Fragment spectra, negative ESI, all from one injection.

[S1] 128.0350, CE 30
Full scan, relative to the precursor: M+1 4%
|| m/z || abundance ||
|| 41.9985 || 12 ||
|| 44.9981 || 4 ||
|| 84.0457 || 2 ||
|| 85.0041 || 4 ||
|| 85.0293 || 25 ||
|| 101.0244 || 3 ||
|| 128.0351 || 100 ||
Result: Composition C5H6NO3-; not identified further. Retention 3.3 min.
Fragment ions: 128.0351 C5H6NO3- precursor; 101.0244 C4H5O3- (loss of HCN); 85.0293 C4H5O2- (loss of HNCO); 84.0457 C4H6NO- (loss of CO2); 44.9981 CHO2- (loss of C4H5NO); 41.9985 CNO- (loss of C4H6O2)

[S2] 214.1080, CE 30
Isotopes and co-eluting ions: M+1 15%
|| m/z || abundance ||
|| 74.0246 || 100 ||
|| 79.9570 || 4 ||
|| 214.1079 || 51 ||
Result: Ion C10H16NO4-, likely [M-H]- of C10H17NO4; structure open. Retention 3.3 min.
Fragment ions: 214.1079 C10H16NO4- precursor; 74.0246 C2H4NO2-

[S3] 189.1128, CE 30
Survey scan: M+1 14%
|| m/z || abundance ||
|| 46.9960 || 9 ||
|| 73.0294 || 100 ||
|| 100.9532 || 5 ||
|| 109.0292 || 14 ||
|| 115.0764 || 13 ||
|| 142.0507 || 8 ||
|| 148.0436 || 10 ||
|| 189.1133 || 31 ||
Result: Composition C9H17O4-; not identified further. Retention 3.3 min.
Fragment ions: 189.1133 C9H17O4- precursor; 115.0764 C6H11O2- (loss of C3H6O2); 109.0292 C6H5O2- (loss of C3H12O2); 73.0294 C3H5O2-

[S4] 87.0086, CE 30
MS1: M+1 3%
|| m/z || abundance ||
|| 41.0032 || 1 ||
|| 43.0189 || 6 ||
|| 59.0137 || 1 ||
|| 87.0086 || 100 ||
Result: Composition C3H3O3-; not identified further. Possibly formed in the source. Retention 3.3 min.
Fragment ions: 87.0086 C3H3O3- precursor; 59.0137 C2H3O2- (loss of CO); 43.0189 C2H3O- (loss of CO2); 41.0032 C2HO- (loss of CH2O2)

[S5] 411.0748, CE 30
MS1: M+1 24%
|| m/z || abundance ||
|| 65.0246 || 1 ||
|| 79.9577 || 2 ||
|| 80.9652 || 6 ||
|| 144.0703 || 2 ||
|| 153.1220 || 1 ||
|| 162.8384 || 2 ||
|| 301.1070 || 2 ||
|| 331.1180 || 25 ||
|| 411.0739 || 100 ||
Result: Ion C18H19O9S-, likely [M-H]- of C18H20O9S; structure open. Retention 3.3 min.
Fragment ions: 411.0739 C18H19O9S- precursor; 331.1180 C18H19O6- (loss of SO3); 301.1070 C17H17O5-; 80.9652 HO3S-; 65.0246 CH5O3-

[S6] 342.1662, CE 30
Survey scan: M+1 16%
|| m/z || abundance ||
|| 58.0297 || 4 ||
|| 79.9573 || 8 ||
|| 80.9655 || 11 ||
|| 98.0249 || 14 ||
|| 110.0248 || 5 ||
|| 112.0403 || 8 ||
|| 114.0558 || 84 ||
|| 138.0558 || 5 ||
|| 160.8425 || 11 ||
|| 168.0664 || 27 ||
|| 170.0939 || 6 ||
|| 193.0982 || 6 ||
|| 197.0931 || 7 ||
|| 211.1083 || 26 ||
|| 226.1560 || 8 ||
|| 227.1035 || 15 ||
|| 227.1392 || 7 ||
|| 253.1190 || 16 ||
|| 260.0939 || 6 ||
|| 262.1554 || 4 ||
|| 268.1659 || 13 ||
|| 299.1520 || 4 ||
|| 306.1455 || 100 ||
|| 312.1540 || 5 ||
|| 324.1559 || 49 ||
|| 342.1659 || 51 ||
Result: Ion C15H24N3O6-, likely [M-H]- of C15H25N3O6; structure open. Retention 3.3 min.
Fragment ions: 342.1659 C15H24N3O6- precursor; 324.1559 C15H22N3O5- (loss of H2O); 306.1455 C15H20N3O4- (loss of 2 H2O); 268.1659 C13H22N3O3- (loss of C2H2O3); 262.1554 C14H20N3O2- (loss of CH4O4); 253.1190 C12H17N2O4- (loss of C3H7NO2); 227.1392 C11H19N2O3-; 227.1035 C10H15N2O4-; 226.1560 C11H20N3O2-; 211.1083 C10H15N2O3-; 197.0931 C9H13N2O3-; 193.0982 C10H13N2O2-; 170.0939 C7H12N3O2-; 168.0664 C8H10NO3-; 138.0558 C7H8NO2-; 114.0558 C5H8NO2-; 112.0403 C5H6NO2-; 110.0248 C5H4NO2-; 98.0249 C4H4NO2-; 58.0297 C2H4NO-

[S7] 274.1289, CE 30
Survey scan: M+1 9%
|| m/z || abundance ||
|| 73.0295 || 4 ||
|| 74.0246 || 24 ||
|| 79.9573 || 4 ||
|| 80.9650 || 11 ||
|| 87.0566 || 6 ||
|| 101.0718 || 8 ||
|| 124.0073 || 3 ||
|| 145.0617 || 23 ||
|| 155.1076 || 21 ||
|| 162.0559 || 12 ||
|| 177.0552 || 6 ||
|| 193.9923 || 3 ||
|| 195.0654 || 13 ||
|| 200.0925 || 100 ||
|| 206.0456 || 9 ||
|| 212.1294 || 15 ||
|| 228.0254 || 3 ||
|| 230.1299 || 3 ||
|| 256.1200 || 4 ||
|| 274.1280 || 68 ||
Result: Composition C12H20NO6-; not identified further. Retention 3.3 min.
Fragment ions: 274.1280 C12H20NO6- precursor; 212.1294 C11H18NO3- (loss of CH2O3); 200.0925 C9H14NO4- (loss of C3H6O2); 195.0654 C10H11O4- (loss of C2H9NO2); 177.0552 C10H9O3- (loss of C2H11NO3); 162.0559 C9H8NO2-; 155.1076 C9H15O2-; 74.0246 C2H4NO2-; 73.0295 C3H5O2-

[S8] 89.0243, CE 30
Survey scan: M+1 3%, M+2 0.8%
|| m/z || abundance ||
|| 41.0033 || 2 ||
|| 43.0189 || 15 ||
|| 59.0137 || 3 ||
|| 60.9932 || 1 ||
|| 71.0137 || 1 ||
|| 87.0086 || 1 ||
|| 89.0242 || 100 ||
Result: Composition C3H5O3-; not identified further. Possibly formed in the source. Retention 3.4 min.
Fragment ions: 89.0242 C3H5O3- precursor; 71.0137 C3H3O2- (loss of H2O); 60.9932 CHO3- (loss of C2H4); 59.0137 C2H3O2- (loss of CH2O); 43.0189 C2H3O- (loss of CH2O2); 41.0033 C2HO- (loss of CH4O2)

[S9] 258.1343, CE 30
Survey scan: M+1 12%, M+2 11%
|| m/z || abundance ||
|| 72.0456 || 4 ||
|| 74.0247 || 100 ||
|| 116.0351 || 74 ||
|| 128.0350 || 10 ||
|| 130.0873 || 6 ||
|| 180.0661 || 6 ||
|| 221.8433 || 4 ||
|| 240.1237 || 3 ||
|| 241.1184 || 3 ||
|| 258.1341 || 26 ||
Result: Ion C12H20NO5-, likely [M-H]- of C12H21NO5; structure open. Likely class: Carboxylic acids and derivatives. Retention 3.4 min.
Fragment ions: 258.1341 C12H20NO5- precursor; 180.0661 C9H10NO3- (loss of C3H10O2); 130.0873 C6H12NO2-; 128.0350 C5H6NO3-; 116.0351 C4H6NO3-; 74.0247 C2H4NO2-

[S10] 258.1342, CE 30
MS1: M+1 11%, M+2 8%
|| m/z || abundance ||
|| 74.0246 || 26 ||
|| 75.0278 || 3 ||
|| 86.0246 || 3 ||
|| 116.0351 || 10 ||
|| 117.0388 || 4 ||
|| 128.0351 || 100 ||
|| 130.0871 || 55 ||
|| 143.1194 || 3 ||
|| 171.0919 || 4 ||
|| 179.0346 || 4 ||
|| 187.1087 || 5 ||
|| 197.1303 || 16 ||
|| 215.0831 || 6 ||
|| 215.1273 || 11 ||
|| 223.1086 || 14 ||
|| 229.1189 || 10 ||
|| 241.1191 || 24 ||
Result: Ion C12H20NO5-, likely [M-H]- of C12H21NO5; structure open. Retention 3.4 min.
Fragment ions: 130.0871 C6H12NO2-; 128.0351 C5H6NO3-; 116.0351 C4H6NO3-; 74.0246 C2H4NO2-
Possible structures for C12H21NO5 [M-H]- (probability): Glu-C7:0, CCCCCCC(=O)NC(CCC(=O)O)C(=O)O (in silico), p=12%; other, p=88%

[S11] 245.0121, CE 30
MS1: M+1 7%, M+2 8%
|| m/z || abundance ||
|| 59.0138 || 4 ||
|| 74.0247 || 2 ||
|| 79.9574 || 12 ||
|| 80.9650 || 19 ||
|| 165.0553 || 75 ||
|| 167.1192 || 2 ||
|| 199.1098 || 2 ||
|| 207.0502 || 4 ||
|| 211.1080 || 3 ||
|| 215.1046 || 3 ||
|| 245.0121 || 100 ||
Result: Ion C9H9O6S-, likely [M-H]- of C9H10O6S; structure open. Retention 3.4 min.
Fragment ions: 245.0121 C9H9O6S- precursor; 165.0553 C9H9O3- (loss of SO3); 80.9650 HO3S-; 59.0138 C2H3O2-
Possible structures for C9H10O6S [M-H]- (probability): 2-[4-(sulfooxy)phenyl]propanoic acid, CC(C(=O)O)c1ccc(OS(=O)(=O)O)cc1, p=13%; 3-[4-(sulfooxy)phenyl]propanoic acid, O=C(O)CCc1ccc(OS(=O)(=O)O)cc1, p=12%; 3-(3-Hydroxyphenyl)propionic acid sulfate, O=C(O)CCc1cccc(OS(=O)(=O)O)c1, p=11%; other, p=64%

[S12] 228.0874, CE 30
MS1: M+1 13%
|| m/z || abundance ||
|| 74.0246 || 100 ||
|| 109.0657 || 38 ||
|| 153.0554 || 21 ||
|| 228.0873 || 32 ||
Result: Composition C10H14NO5-; not identified further. Retention 3.4 min.
Fragment ions: 228.0873 C10H14NO5- precursor; 153.0554 C8H9O3- (loss of C2H5NO2); 109.0657 C7H9O-; 74.0246 C2H4NO2-

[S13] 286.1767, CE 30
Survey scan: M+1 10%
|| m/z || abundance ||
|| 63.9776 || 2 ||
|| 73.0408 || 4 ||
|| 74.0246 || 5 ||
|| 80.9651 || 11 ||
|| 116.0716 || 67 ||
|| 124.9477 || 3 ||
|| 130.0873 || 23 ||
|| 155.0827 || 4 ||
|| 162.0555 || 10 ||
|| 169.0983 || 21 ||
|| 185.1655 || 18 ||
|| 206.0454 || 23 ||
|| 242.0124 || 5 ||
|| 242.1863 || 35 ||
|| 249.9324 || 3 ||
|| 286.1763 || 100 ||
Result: Ion C13H24N3O4-, likely [M-H]- of C13H25N3O4; structure open. Retention 3.4 min.
Fragment ions: 286.1763 C13H24N3O4- precursor; 242.1863 C12H24N3O2- (loss of CO2); 185.1655 C10H21N2O-; 169.0983 C8H13N2O2-; 155.0827 C7H11N2O2-; 130.0873 C6H12NO2-; 116.0716 C5H10NO2-; 74.0246 C2H4NO2-; 73.0408 C2H5N2O-
Possible structures for C13H25N3O4 [M-H]- (probability): Gly-Ile-Val, CCC(C)C(NC(=O)CN)C(=O)NC(C(=O)O)C(C)C, p=7%; Gly-Leu-Val, CC(C)CC(NC(=O)CN)C(=O)NC(C(=O)O)C(C)C, p=4%; other, p=89%

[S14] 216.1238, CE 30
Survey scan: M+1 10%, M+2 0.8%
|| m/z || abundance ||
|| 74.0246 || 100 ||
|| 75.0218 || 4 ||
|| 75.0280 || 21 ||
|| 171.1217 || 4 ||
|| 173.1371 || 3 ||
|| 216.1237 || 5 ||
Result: Composition C10H18NO4-; not identified further. Retention 3.4 min.
Fragment ions: 216.1237 C10H18NO4- precursor; 74.0246 C2H4NO2-

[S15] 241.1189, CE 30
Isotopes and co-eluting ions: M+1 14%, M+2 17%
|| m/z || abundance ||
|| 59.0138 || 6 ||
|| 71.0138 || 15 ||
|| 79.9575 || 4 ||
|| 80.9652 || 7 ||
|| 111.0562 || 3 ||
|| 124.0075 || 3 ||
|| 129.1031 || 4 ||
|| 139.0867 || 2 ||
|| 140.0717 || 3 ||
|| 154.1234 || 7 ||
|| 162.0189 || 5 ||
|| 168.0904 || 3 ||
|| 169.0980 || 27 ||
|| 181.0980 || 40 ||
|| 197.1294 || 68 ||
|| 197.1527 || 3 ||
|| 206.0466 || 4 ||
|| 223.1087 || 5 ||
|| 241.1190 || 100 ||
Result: Composition C11H17N2O4-; not identified further. Possibly formed in the source. Retention 3.4 min.
Fragment ions: 241.1190 C11H17N2O4- precursor; 223.1087 C11H15N2O3- (loss of H2O); 197.1294 C10H17N2O2- (loss of CO2); 181.0980 C9H13N2O2- (loss of C2H4O2); 169.0980 C8H13N2O2- (loss of C3H4O2); 154.1234 C9H16NO- (loss of C2HNO3); 140.0717 C7H10NO2-; 129.1031 C6H13N2O-; 71.0138 C3H3O2-; 59.0138 C2H3O2-

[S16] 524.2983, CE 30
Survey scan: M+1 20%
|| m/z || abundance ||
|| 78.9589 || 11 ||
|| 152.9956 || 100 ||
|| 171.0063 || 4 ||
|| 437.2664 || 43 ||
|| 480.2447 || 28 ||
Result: Lipid LPS 18:0 (C24H48NO9P, [M-H]-), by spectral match. The spectrum gives chain length, not branching or attachment site. Retention 3.4 min.
Fragment ions: 437.2664 C21H42O7P- (loss of C3H5NO2); 171.0063 C3H8O6P-; 152.9956 C3H6O5P-; 78.9589 O3P-

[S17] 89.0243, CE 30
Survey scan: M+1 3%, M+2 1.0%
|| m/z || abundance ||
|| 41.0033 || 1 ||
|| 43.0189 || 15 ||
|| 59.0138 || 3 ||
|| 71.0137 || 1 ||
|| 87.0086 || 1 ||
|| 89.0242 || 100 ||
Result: Composition C3H5O3-; not identified further. Retention 3.4 min.
Fragment ions: 89.0242 C3H5O3- precursor; 71.0137 C3H3O2- (loss of H2O); 59.0138 C2H3O2- (loss of CH2O); 43.0189 C2H3O- (loss of CH2O2); 41.0033 C2HO- (loss of CH4O2)

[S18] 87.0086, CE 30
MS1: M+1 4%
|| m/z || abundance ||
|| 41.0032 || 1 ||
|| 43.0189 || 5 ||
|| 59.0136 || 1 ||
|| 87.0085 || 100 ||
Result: Composition C3H3O3-; not identified further. Retention 3.4 min.
Fragment ions: 87.0085 C3H3O3- precursor; 59.0136 C2H3O2- (loss of CO); 43.0189 C2H3O- (loss of CO2); 41.0032 C2HO- (loss of CH2O2)

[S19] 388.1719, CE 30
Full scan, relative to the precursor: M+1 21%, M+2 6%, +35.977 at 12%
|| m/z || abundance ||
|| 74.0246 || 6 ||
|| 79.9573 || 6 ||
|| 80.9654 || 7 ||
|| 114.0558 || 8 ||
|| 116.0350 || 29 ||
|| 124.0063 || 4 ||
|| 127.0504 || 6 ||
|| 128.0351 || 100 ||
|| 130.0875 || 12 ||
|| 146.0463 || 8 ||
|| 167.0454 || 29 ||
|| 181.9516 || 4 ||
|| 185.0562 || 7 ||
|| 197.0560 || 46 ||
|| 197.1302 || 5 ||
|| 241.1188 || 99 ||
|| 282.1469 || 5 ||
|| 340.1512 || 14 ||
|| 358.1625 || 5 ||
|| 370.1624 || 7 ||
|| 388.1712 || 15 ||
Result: Ion C16H26N3O8-, likely [M-H]- of C16H27N3O8; structure open. Retention 3.5 min.
Fragment ions: 388.1712 C16H26N3O8- precursor; 340.1512 C15H22N3O6- (loss of CH4O2); 241.1188 C11H17N2O4-; 197.0560 C8H9N2O4-; 185.0562 C7H9N2O4-; 167.0454 C7H7N2O3-; 146.0463 C5H8NO4-; 130.0875 C6H12NO2-; 128.0351 C5H6NO3-; 127.0504 C5H7N2O2-; 116.0350 C4H6NO3-; 114.0558 C5H8NO2-; 74.0246 C2H4NO2-

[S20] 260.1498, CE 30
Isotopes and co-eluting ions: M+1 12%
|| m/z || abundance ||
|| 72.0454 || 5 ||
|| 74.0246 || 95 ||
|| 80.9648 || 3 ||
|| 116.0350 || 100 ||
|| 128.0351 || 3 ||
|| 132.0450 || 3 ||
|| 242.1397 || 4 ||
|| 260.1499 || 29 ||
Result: Ion C12H22NO5-, likely [M-H]- of C12H23NO5; structure open. Retention 3.5 min.
Fragment ions: 260.1499 C12H22NO5- precursor; 116.0350 C4H6NO3-; 74.0246 C2H4NO2-; 72.0454 C3H6NO-

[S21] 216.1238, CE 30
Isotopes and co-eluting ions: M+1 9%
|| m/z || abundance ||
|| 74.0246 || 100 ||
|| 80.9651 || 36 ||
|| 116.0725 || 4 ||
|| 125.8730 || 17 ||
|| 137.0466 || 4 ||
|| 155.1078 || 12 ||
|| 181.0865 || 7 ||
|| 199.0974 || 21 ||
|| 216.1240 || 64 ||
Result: Composition C10H18NO4-; not identified further. Retention 3.5 min.
Fragment ions: 216.1240 C10H18NO4- precursor; 199.0974 C10H15O4- (loss of NH3); 181.0865 C10H13O3- (loss of H2O + NH3); 155.1078 C9H15O2- (loss of CH3NO2); 74.0246 C2H4NO2-

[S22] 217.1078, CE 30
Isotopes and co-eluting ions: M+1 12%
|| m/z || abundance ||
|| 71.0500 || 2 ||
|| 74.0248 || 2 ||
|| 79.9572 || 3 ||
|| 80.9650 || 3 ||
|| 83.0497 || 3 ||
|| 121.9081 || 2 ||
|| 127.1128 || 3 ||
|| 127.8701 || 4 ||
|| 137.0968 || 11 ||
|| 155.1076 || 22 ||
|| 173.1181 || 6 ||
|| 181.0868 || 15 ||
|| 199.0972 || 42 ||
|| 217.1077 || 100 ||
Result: Composition C10H17O5-; not identified further. Retention 3.5 min.
Fragment ions: 217.1077 C10H17O5- precursor; 199.0972 C10H15O4- (loss of H2O); 181.0868 C10H13O3- (loss of 2 H2O); 173.1181 C9H17O3- (loss of CO2); 155.1076 C9H15O2- (loss of CH2O3); 137.0968 C9H13O- (loss of CH4O4); 127.1128 C8H15O- (loss of C2H2O4); 83.0497 C5H7O-; 71.0500 C4H7O-

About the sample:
Sample origin: Mus musculus
Instrument: Thermo Orbitrap Exploris 120
Strain: C57BL/6J
Material: ileal contents
Extract: 80% methanol-water
Treatment: saline control (gavage)
Time: 8 weeks
Dose: 0 mg/kg
Data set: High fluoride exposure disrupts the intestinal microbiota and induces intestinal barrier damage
